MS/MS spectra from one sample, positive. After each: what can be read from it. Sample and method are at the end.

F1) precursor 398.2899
117.0547=999 <C5H9O3+>|255.1229=350 <C13H19O5+>|247.2055=294 <C17H27O+>|135.0804=283 <C9H11O+>|305.2479=203 <C20H33O2+>|85.1013=164 <C6H13+>|149.0961=150 <C10H13O+>|177.0908=109 <C11H13O2+>|95.0855=96 <C7H11+>|109.1012=91 <C8H13+>|
121.0648=85 <C8H9O+>|121.1012=71 <C9H13+>|193.1226=66 <C12H17O2+>|123.1168=64 <C9H15+>|269.1753=63 <C15H25O4+>|81.0703=61 <C6H9+>|83.0854=60 <C6H11+>|349.2751=59|133.0646=59 <C9H9O+>|107.0856=51 <C8H11+>|
137.1328=41 <C10H17+>|165.0911=41 <C10H13O2+>|135.1172=41 <C10H15+>|363.2877=36|97.1014=35|93.0697=34|149.1330=32|105.0700=32
What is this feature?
C22H40NO5+; most likely C22H36O5 as [M+NH4]+. No structure assigned. (p = 0.95). Elutes at 662 s.

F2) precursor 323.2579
305.2476=999 <C20H33O2+>|277.2526=427 <C19H33O+>|95.0855=188 <C7H11+>|81.0700=156 <C6H9+>|109.1012=137 <C8H13+>|121.1012=106 <C9H13+>|259.2422=99 <C19H31+>|107.0855=97 <C8H11+>|123.1167=89 <C9H15+>|179.1428=84 <C12H19O+>|
193.1589=83 <C13H21O+>|165.1275=82 <C11H17O+>|135.1168=80 <C10H15+>|133.1012=79 <C10H13+>|97.1013=78 <C7H13+>|83.0856=77 <C6H11+>|93.0700=77 <C7H9+>|291.2317=74 <C19H31O2+>|149.1325=74 <C11H17+>|163.1482=63 <C12H19+>|
147.1167=59 <C11H15+>|119.0855=52 <C9H11+>|189.1640=50 <C14H21+>|207.1741=48 <C14H23O+>|151.1120=47 <C10H15O+>|105.0701=46 <C8H9+>|161.1325=44 <C12H17+>|137.1325=43 <C10H17+>
Annotation?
C20H35O3+; most likely C20H34O3 as [M+H]+. No structure assigned. (p = 0.84). Elutes at 664 s.

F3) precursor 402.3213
321.2425=999 <C20H33O3+>|95.0855=535 <C7H11+>|339.2530=436 <C20H35O4+>|109.1012=373 <C8H13+>|303.2319=337 <C20H31O2+>|81.0700=334 <C6H9+>|101.0598=251 <C5H9O2+>|293.2483=244 <C19H33O2+>|127.1119=229 <C8H15O+>|135.1167=221 <C10H15+>|
123.1169=211 <C9H15+>|121.1012=211 <C9H13+>|97.1011=196 <C7H13+>|307.2625=187 <C20H35O2+>|129.0548=178 <C6H9O3+>|83.0856=170 <C6H11+>|275.2370=164 <C19H31O+>|353.2668=150|85.0649=149 <C5H9O+>|149.1325=135 <C11H17+>|
107.0855=130 <C8H11+>|99.0804=118 <C6H11O+>|137.1325=117 <C10H17+>|93.0699=114 <C7H9+>|251.2369=113 <C17H31O+>|97.0649=110 <C6H9O+>|113.0597=102 <C6H9O2+>|239.2367=100 <C16H31O+>
What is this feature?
C22H44NO5+; most likely C22H40O5 as [M+NH4]+. No structure assigned. (p = 0.93). Elutes at 664 s.

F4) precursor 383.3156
319.2633=999 <C21H35O2+>|95.0855=343 <C7H11+>|121.1012=331 <C9H13+>|81.0700=323 <C6H9+>|135.1168=294 <C10H15+>|351.2896=283 <C22H39O3+>|109.1012=230 <C8H13+>|149.1326=201 <C11H17+>|333.2788=193 <C22H37O2+>|107.0856=191 <C8H11+>|
93.0699=177 <C7H9+>|301.2527=156 <C21H33O+>|83.0856=155 <C6H11+>|123.1168=138 <C9H15+>|291.2685=138 <C20H35O+>|97.1012=128 <C7H13+>|163.1482=125 <C12H19+>|133.1012=119 <C10H13+>|147.1168=111 <C11H15+>|111.0442=91 <C6H7O2+>|
105.0699=85 <C8H9+>|119.0854=83 <C9H11+>|79.0544=81 <C6H7+>|161.1325=75 <C12H17+>|177.1638=73 <C13H21+>|115.0754=70 <C6H11O2+>|97.0649=66 <C6H9O+>|191.1792=60 <C14H23+>
What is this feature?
C23H43O4+; most likely C23H42O4 as [M+H]+. No structure assigned. Class: Fatty Acyls. (p = 0.93). Elutes at 664 s.
Ranked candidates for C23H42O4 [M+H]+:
dimethyl henicos-10-enedioate, COC(=O)CCCCCCCCC=CCCCCCCCCCC(=O)OC (15%)
not listed (85%)

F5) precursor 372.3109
305.2476=999 <C20H33O2+>|277.2527=168 <C19H33O+>|283.2632=127 <C18H35O2+>|341.2688=121 <C20H37O4+>|323.2576=72 <C20H35O3+>|95.0855=67 <C7H11+>|259.2419=59 <C19H31+>|97.1012=58 <C7H13+>|83.0857=51 <C6H11+>|109.1012=51 <C8H13+>|
121.1012=50 <C9H13+>|81.0700=47 <C6H9+>|135.1170=46 <C10H15+>|337.2735=43 <C21H37O3+>|149.1325=40 <C11H17+>|287.2370=36|295.2628=34|107.0856=33|133.1013=31|147.1169=30|
93.0701=30|111.1169=30|123.1167=30|165.1273=25|193.1588=24|161.1325=24|189.1635=22|207.1741=22
Best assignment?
Ion formula C21H42NO4+; adduct and structure open. (p = 1.00). Elutes at 665 s.

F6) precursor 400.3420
351.2898=999 <C22H39O3+>|333.2789=423 <C22H37O2+>|95.0856=310 <C7H11+>|81.0701=236 <C6H9+>|109.1013=197 <C8H13+>|121.1012=142 <C9H13+>|385.0748=141|97.1013=120 <C7H13+>|135.1168=119 <C10H15+>|83.0856=110 <C6H11+>|
107.0856=103 <C8H11+>|123.1169=100 <C9H15+>|149.1326=87 <C11H17+>|305.2837=87 <C21H37O+>|93.0699=84 <C7H9+>|133.1012=78 <C10H13+>|323.2942=73 <C21H39O2+>|336.2621=73|287.2732=71 <C21H35+>|85.0648=71 <C5H9O+>|
318.2507=70|161.1325=68 <C12H17+>|315.2693=67 <C22H35O+>|147.1171=63 <C11H15+>|350.3146=60|163.1480=59 <C12H19+>|137.1326=56 <C10H17+>|119.0856=52 <C9H11+>
Which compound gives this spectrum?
C23H46NO4+; most likely C23H42O4 as [M+NH4]+. No structure assigned. (p = 0.98). Elutes at 667 s.

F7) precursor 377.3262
89.0598=999|85.1013=819 <C6H13+>|133.0858=357|195.1225=242 <C8H19O5+>|117.0911=158 <C6H13O2+>|95.0855=135 <C7H11+>|81.0701=106 <C6H9+>|109.1010=101 <C8H13+>|97.1012=94 <C7H13+>|83.0856=93 <C6H11+>|
123.1168=83 <C9H15+>|359.2941=78|107.0702=76 <C4H11O3+>|151.0970=75 <C6H15O4+>|99.1168=74 <C7H15+>|121.1010=69 <C9H13+>|149.1331=61 <C11H17+>|135.1167=60 <C10H15+>|141.1637=59 <C10H21+>|177.1126=49|
147.1168=47 <C11H15+>|107.0857=45 <C8H11+>|111.1169=44 <C8H15+>|85.0650=43 <C5H9O+>|93.0700=41 <C7H9+>|137.0970=40 <C9H13O+>|119.0857=36|151.1485=29
What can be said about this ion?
C21H45O5+; most likely C21H44O5 as [M+H]+. No structure assigned. Class: Organooxygen compounds. (p = 0.93). Elutes at 668 s.

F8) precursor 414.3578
365.3053=999 <C23H41O3+>|347.2949=774 <C23H39O2+>|95.0856=754 <C7H11+>|319.2993=636 <C22H39O+>|109.1013=618 <C8H13+>|81.0701=595 <C6H9+>|123.1168=393 <C9H15+>|135.1167=354 <C10H15+>|301.2889=345 <C22H37+>|121.1012=339 <C9H13+>|
329.2837=307 <C23H37O+>|149.1325=297 <C11H17+>|83.0857=294 <C6H11+>|97.1011=260 <C7H13+>|137.1324=251 <C10H17+>|163.1482=205 <C12H19+>|107.0855=184 <C8H11+>|284.2219=168 <C16H30NO3+>|151.1484=162 <C11H19+>|147.1172=152 <C11H15+>|
93.0700=144 <C7H9+>|133.1012=144 <C10H13+>|177.1639=131 <C13H21+>|189.1637=127 <C14H21+>|85.0648=125 <C5H9O+>|111.1168=120 <C8H15+>|161.1327=106 <C12H17+>|175.1484=104 <C13H19+>
What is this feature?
C24H48NO4+; most likely C24H44O4 as [M+NH4]+. No structure assigned. (p = 0.99). Elutes at 668 s.

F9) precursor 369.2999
319.2634=999 <C21H35O2+>|291.2685=227 <C20H35O+>|95.0856=111 <C7H11+>|81.0700=80 <C6H9+>|121.1012=77 <C9H13+>|109.1012=73 <C8H13+>|97.1011=72 <C7H13+>|83.0856=71 <C6H11+>|135.1168=68 <C10H15+>|273.2574=64 <C20H33+>|
149.1325=59 <C11H17+>|107.0855=59 <C8H11+>|93.0699=56 <C7H9+>|147.1170=45 <C11H15+>|133.1012=44 <C10H13+>|355.2850=42 <C21H39O4+>|301.2522=41 <C21H33O+>|123.1167=41 <C9H15+>|337.2747=40 <C21H37O3+>|111.1169=39|
179.1431=38|165.1274=34|163.1484=34|119.0855=33|161.1327=32|207.1747=31|193.1586=30|177.1637=29
What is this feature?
Ion formula C22H41O4+; adduct and structure open. Class: Fatty Acyls. (p = 1.00). Elutes at 672 s.

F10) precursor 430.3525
349.2740=999 <C22H37O3+>|331.2633=512 <C22H35O2+>|381.2999=263 <C23H41O4+>|95.0855=222 <C7H11+>|81.0700=195 <C6H9+>|121.1012=153 <C9H13+>|109.1012=142 <C8H13+>|135.1168=108 <C10H15+>|321.2789=105 <C21H37O2+>|303.2685=102 <C21H35O+>|
335.2946=101 <C22H39O2+>|313.2527=100 <C22H33O+>|363.2886=92 <C23H39O3+>|107.0855=79 <C8H11+>|123.1168=76 <C9H15+>|97.1012=71 <C7H13+>|285.2575=71 <C21H33+>|83.0856=70 <C6H11+>|149.1325=69 <C11H17+>|133.1012=67 <C10H13+>|
147.1169=65 <C11H15+>|345.2793=62 <C23H37O2+>|175.1481=61 <C13H19+>|93.0699=60 <C7H9+>|161.1325=57 <C12H17+>|131.0855=55 <C10H11+>|119.0855=50 <C9H11+>|145.1012=45 <C11H13+>
Annotation?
C24H48NO5+; most likely C24H44O5 as [M+NH4]+. No structure assigned. (p = 1.00). Elutes at 673 s.

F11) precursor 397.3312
333.2790=999 <C22H37O2+>|111.0441=826 <C6H7O2+>|115.0754=633 <C6H11O2+>|129.0547=630 <C6H9O3+>|95.0856=546 <C7H11+>|365.3053=490 <C23H41O3+>|121.1012=451 <C9H13+>|347.2945=433 <C23H39O2+>|135.1168=411 <C10H15+>|81.0700=405 <C6H9+>|
161.0810=373 <C7H13O4+>|109.1012=344 <C8H13+>|143.0704=299 <C7H11O3+>|107.0855=291 <C8H11+>|97.1012=280 <C7H13+>|149.1325=264 <C11H17+>|83.0857=264 <C6H11+>|93.0700=264 <C7H9+>|101.0597=238 <C5H9O2+>|123.1168=227 <C9H15+>|
83.0493=213 <C5H7O+>|97.0648=170 <C6H9O+>|315.2688=165 <C22H35O+>|133.1012=160 <C10H13+>|163.1481=150 <C12H19+>|147.1169=147 <C11H15+>|111.1170=144 <C8H15+>|119.0855=126 <C9H11+>
Best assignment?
Ion formula C24H45O4+; adduct and structure open. (p = 0.92). Elutes at 674 s.

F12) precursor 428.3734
379.3210=999 <C24H43O3+>|95.0855=927 <C7H11+>|361.3104=820 <C24H41O2+>|81.0700=726 <C6H9+>|109.1012=665 <C8H13+>|333.3147=519 <C23H41O+>|123.1169=451 <C9H15+>|135.1169=379 <C10H15+>|121.1011=360 <C9H13+>|343.2986=306|
97.1012=300 <C7H13+>|315.3045=290 <C23H39+>|83.0856=282 <C6H11+>|137.1326=278 <C10H17+>|149.1325=223 <C11H17+>|163.1478=200 <C12H19+>|107.0856=198 <C8H11+>|133.1014=185 <C10H13+>|93.0701=161 <C7H9+>|85.0650=154 <C5H9O+>|
161.1330=151 <C12H17+>|147.1169=144 <C11H15+>|151.1483=142 <C11H19+>|113.0959=134 <C7H13O+>|175.1479=124 <C13H19+>|177.1637=124 <C13H21+>|119.0856=116 <C9H11+>|191.1797=108 <C14H23+>
Identity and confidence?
Ion formula C25H50NO4+; adduct and structure open. (p = 1.00). Elutes at 675 s.

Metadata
Source given for the study: environmental samples
Acquired on: Q Exactive
Sample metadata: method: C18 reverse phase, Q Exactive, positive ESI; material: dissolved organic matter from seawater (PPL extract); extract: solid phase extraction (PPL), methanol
Study: Lab ETNP 2017 and 2018
Keywords: DOM, marine metabolomes
